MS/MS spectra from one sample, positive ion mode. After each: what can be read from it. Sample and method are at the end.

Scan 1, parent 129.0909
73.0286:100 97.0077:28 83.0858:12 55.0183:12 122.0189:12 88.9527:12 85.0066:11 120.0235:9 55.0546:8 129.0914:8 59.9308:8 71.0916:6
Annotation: The ion is C7H13O2+. This ion alone may not settle the call. Retention 4.1 min.
Assigned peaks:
- 55.0183 C3H3O+ loss of C4H10O
- 55.0546 C4H7+ loss of C3H6O2
- 73.0286 C3H5O2+ loss of C4H8
- 83.0858 C6H11+ loss of CH2O2
- 129.0914 C7H13O2+ precursor

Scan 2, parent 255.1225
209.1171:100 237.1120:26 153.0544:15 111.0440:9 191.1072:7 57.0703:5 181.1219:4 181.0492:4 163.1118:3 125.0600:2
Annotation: Likely formula C13H18O5 ([M+H]+, ion C13H19O5+). Retention 5.2 min.
Assigned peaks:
- 57.0703 C4H9+
- 111.0440 C6H7O2+
- 153.0544 C8H9O3+
- 181.0492 C9H9O4+ loss of C4H10O
- 181.1219 C11H17O2+ loss of C2H2O3
- 191.1072 C12H15O2+ loss of CH2O2 + H2O
- 209.1171 C12H17O3+ loss of CH2O2
- 237.1120 C13H17O4+ loss of H2O
Chance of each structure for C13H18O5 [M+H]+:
- 0.26 CC(=O)C(CC(=O)O)C1=C(O)CC(C)(C)CC1=O
- 0.22 CC1(C)CC(=O)C(=C(O)CCCC(=O)O)C(=O)C1
- 0.09 CC1(C)CC2(C)CC(=O)C1C(C(=O)O)C2C(=O)O
- 0.43 something else

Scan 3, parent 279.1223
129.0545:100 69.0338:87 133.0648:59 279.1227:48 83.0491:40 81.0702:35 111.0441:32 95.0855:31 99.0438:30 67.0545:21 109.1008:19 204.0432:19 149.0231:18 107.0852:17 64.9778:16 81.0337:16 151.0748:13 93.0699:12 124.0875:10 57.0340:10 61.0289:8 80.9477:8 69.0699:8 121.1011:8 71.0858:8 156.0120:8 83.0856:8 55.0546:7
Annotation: The ion is C15H19O5+. Retention 5.6 min.
Assigned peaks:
- 55.0546 C4H7+
- 57.0340 C3H5O+
- 61.0289 C2H5O2+
- 67.0545 C5H7+
- 69.0338 C4H5O+
- 69.0699 C5H9+
- 71.0858 C5H11+
- 81.0337 C5H5O+
- 81.0702 C6H9+
- 83.0491 C5H7O+
- 83.0856 C6H11+
- 93.0699 C7H9+
- 95.0855 C7H11+
- 99.0438 C5H7O2+
- 107.0852 C8H11+
- 109.1008 C8H13+
- 111.0441 C6H7O2+
- 121.1011 C9H13+
- 129.0545 C6H9O3+
- 133.0648 C9H9O+
- 149.0231 C8H5O3+
- 151.0748 C9H11O2+
- 279.1227 C15H19O5+ precursor

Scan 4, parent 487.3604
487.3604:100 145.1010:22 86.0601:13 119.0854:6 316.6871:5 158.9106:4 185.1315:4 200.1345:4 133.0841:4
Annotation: Likely formula C25H52O7 ([M+Na]+, ion C25H52NaO7+). Class: Organooxygen compounds. This ion alone may not settle the call. Retention 7.0 min.
Assigned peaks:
- 119.0854 C9H11+
- 145.1010 C11H13+
- 185.1315 C14H17+
- 487.3604 C25H52NaO7+ precursor

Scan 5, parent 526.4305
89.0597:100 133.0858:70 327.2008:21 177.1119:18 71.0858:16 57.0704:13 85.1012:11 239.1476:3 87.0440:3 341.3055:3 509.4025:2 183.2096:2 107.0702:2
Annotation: Likely formula C27H56O8 ([M+NH4]+, ion C27H60NO8+). Class: Organooxygen compounds. Retention 7.3 min.
Assigned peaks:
- 57.0704 C4H9+
- 71.0858 C5H11+
- 85.1012 C6H13+
- 327.2008 C14H31O8+
Chance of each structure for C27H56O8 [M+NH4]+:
- 0.19 CCCCCCCCCCCCCOCCOCCOCCOCCOCCOCCOCCO
- 0.10 CCCCCCCCCCCC(C)OCCOCCOCCOCCOCCOCCOCCO (in silico)
- 0.71 something else

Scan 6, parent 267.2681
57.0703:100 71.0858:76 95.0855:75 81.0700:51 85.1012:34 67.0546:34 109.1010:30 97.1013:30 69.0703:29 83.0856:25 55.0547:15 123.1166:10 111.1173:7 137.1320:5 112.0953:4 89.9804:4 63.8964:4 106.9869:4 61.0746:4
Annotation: The ion is C18H35O+. Class: Fatty Acyls. Retention 8.5 min.
Assigned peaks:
- 55.0547 C4H7+
- 57.0703 C4H9+
- 67.0546 C5H7+
- 69.0703 C5H9+
- 71.0858 C5H11+
- 81.0700 C6H9+
- 83.0856 C6H11+
- 85.1012 C6H13+
- 95.0855 C7H11+
- 97.1013 C7H13+
- 109.1010 C8H13+
- 111.1173 C8H15+
- 123.1166 C9H15+
- 137.1320 C10H17+

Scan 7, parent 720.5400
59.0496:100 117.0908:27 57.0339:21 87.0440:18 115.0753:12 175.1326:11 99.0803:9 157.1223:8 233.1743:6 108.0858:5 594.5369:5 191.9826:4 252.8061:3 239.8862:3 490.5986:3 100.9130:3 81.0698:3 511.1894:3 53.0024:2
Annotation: Formula only (level 4): C42H73NO8, [M+H]+. Retention 9.8 min.
Assigned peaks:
- 57.0339 C3H5O+
- 59.0496 C3H7O+
- 87.0440 C4H7O2+
- 99.0803 C6H11O+
- 115.0753 C6H11O2+
- 117.0908 C6H13O2+
- 157.1223 C9H17O2+
- 175.1326 C9H19O3+
- 233.1743 C12H25O4+

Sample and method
Instrument: Q Exactive
Method: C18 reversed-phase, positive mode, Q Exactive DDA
Run type: blank
Data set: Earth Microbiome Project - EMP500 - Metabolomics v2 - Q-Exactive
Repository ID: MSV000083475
